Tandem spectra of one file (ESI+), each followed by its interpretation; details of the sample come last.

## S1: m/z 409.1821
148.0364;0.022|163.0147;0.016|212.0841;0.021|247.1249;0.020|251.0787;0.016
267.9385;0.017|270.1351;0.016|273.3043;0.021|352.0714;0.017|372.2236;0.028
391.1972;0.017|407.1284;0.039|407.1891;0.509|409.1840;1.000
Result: Not annotated. RT = 159 s

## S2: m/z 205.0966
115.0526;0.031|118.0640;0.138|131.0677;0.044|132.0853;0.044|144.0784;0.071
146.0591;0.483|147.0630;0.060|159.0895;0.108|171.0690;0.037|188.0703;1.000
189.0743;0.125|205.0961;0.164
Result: [M+H]+, C11H12N2O2, NC(Cc1c[nH]c2ccccc12)C(=O)O, Tryptophan [level 2] The isomer O=C(O)CNCc1c[nH]c2ccccc12 fits about as well. Belongs to Organoheterocyclic compounds / Indoles and derivatives. RT = 126 s.
Annotated peaks: m/z 118.0640 C8H8N+ (loss of C3H5NO2); m/z 146.0591 C9H8NO+ (loss of C2H5NO); m/z 188.0703 C11H10NO2+ (loss of NH3); m/z 205.0961 C11H13N2O2+ (precursor)

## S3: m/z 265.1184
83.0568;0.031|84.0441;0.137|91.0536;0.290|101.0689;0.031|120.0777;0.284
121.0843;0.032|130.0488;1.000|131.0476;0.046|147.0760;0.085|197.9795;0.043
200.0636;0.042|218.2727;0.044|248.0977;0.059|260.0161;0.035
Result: Formula C13H16N2O4, ion [M+H]+. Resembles Phenylacetylglutamine (NC(=O)CCC(NC(=O)Cc1ccccc1)C(=O)O) but not peak for peak; possibly an isomer. Class: Organic acids and derivatives > Carboxylic acids and derivatives. RT = 145 s.
Annotated peaks: m/z 84.0441 C4H6NO+; m/z 91.0536 C7H7+; m/z 130.0488 C5H8NO3+; m/z 147.0760 C5H11N2O3+

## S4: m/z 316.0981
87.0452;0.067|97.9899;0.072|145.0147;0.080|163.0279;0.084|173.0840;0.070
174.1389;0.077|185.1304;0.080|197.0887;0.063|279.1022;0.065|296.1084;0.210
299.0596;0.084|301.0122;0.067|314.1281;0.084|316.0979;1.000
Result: No annotation. RT = 42 s

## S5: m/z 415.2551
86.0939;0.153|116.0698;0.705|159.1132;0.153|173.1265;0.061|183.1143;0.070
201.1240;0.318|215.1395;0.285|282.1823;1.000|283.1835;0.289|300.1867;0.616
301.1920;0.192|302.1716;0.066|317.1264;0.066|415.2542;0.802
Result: Likely formula C19H34N4O6 ([M+H]+, ion C19H35N4O6+). Class: Polypeptides. Confidence 0.96. RT = 155 s.
Possible structures for C19H34N4O6 [M+H]+ (probability): 12% CC(C)CC(N)C(=O)NC(CO)C(=O)NC(C(=O)N1CCCC1C(=O)O)C(C)C (in silico); 7% CCC(C)C(N)C(=O)NC(CO)C(=O)NC(C(=O)N1CCCC1C(=O)O)C(C)C (in silico); 81% something else
Annotated peaks: m/z 116.0698 C5H10NO2+; m/z 159.1132 C7H15N2O2+; m/z 201.1240 C9H17N2O3+; m/z 215.1395 C10H19N2O3+; m/z 302.1716 C13H24N3O5+; m/z 415.2542 C19H35N4O6+ (precursor)

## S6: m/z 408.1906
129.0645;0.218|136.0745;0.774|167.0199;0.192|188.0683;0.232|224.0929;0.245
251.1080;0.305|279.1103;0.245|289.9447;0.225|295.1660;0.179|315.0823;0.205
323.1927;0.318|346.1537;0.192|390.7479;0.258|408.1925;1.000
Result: No confident match or formula. RT = 158 s

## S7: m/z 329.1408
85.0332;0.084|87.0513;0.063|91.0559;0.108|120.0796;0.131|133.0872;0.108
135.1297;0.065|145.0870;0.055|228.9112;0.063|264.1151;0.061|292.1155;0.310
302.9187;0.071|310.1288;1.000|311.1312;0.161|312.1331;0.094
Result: Unknown. RT = 78 s

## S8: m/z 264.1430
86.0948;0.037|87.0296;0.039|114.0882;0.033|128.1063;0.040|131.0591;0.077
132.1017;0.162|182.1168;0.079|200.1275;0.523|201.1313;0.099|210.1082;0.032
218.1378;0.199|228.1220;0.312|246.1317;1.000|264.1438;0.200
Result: Level 3: related to the [M+H]+ ion of a known compound, CC(C)CC(NC(C=O)C(O)C(O)C(O)CO)C(=O)O, with -CH2O (-30.0106 Da). Ion C11H22NO6+, neutral C11H21NO6. The scaffold is a hypothesis. RT = 37 s.
Annotated peaks: m/z 128.1063 C7H14NO+; m/z 132.1017 C6H14NO2+; m/z 182.1168 C10H16NO2+ (loss of CH6O4); m/z 200.1275 C10H18NO3+ (loss of CH2O2 + H2O); m/z 218.1378 C10H20NO4+ (loss of CH2O2); m/z 228.1220 C11H18NO4+ (loss of 2 H2O); m/z 246.1317 C11H20NO5+ (loss of H2O); m/z 264.1438 C11H22NO6+ (precursor)

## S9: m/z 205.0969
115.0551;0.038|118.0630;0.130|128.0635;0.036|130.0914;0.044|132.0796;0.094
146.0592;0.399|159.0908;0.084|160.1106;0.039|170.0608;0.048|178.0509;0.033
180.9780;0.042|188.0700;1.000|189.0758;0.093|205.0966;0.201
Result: Level 3: C11H12N2O2 | [M+H]+ | Tryptophan or isomer | NC(Cc1c[nH]c2ccccc12)C(=O)O Could also be O=C(O)CNCc1c[nH]c2ccccc12. Belongs to Indoles and derivatives. RT = 125 s.
Annotated peaks: m/z 132.0796 C9H10N+ (loss of C2H3NO2); m/z 146.0592 C9H8NO+ (loss of C2H5NO); m/z 159.0908 C10H11N2+ (loss of CH2O2); m/z 170.0608 C11H8NO+ (loss of H2O + NH3); m/z 188.0700 C11H10NO2+ (loss of NH3); m/z 205.0966 C11H13N2O2+ (precursor)

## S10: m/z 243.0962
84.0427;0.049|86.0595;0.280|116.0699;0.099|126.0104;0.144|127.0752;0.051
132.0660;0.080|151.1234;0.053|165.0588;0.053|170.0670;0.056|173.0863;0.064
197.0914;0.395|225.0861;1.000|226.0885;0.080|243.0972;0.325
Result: Likely formula C10H14N2O5 ([M+H]+, ion C10H15N2O5+). Class: Carboxylic acids and derivatives. Confidence 0.93. RT = 41 s.
Possible structures for C10H14N2O5 [M+H]+ (probability): 21% O=C(O)CCC1NC(=O)C2CC(O)CN2C1=O (in silico); 79% something else
Annotated peaks: m/z 86.0595 C4H8NO+; m/z 116.0699 C5H10NO2+; m/z 127.0752 C7H11O2+; m/z 132.0660 C5H10NO3+; m/z 197.0914 C9H13N2O3+ (loss of CH2O2); m/z 225.0861 C10H13N2O4+ (loss of H2O); m/z 243.0972 C10H15N2O5+ (precursor)

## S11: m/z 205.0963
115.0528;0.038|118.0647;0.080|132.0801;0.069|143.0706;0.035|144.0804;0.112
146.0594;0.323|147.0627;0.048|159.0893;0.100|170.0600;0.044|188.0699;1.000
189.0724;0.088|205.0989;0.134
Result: [M+H]+, C11H12N2O2, NC(Cc1c[nH]c2ccccc12)C(=O)O, Tryptophan [level 2] The isomer O=C(O)CNCc1c[nH]c2ccccc12 fits about as well. Belongs to Indoles and derivatives. RT = 127 s.
Annotated peaks: m/z 118.0647 C8H8N+ (loss of C3H5NO2); m/z 132.0801 C9H10N+ (loss of C2H3NO2); m/z 144.0804 C10H10N+ (loss of CH3NO2); m/z 146.0594 C9H8NO+ (loss of C2H5NO); m/z 170.0600 C11H8NO+ (loss of H2O + NH3); m/z 188.0699 C11H10NO2+ (loss of NH3); m/z 205.0989 C11H13N2O2+ (precursor)

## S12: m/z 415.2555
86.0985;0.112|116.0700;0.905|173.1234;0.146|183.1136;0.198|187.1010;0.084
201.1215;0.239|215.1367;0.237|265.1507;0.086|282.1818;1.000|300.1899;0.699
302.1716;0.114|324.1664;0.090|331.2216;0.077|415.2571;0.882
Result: Likely formula C19H34N4O6 ([M+H]+, ion C19H35N4O6+). Class: Polypeptides. Confidence 0.94. RT = 154 s.
Possible structures for C19H34N4O6 [M+H]+ (probability): 12% CC(C)CC(N)C(=O)NC(CO)C(=O)NC(C(=O)N1CCCC1C(=O)O)C(C)C (in silico); 7% CCC(C)C(N)C(=O)NC(CO)C(=O)NC(C(=O)N1CCCC1C(=O)O)C(C)C (in silico); 81% something else
Annotated peaks: m/z 116.0700 C5H10NO2+; m/z 183.1136 C9H15N2O2+; m/z 265.1507 C9H21N4O5+; m/z 282.1818 C14H24N3O3+; m/z 300.1899 C14H26N3O4+; m/z 302.1716 C13H24N3O5+; m/z 331.2216 C16H31N2O5+ (loss of C3H4N2O); m/z 415.2571 C19H35N4O6+ (precursor)

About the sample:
Organism or sample type: Homo sapiens
Acquired on: maXis
Study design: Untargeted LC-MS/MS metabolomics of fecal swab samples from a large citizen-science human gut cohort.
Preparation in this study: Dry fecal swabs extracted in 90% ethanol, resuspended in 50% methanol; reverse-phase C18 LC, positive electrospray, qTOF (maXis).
Material: feces
Clinical group: unhealthy (not otherwise specified)
Extract: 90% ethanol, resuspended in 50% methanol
Title: AmericanGut3K dataset
Keywords: Fecal
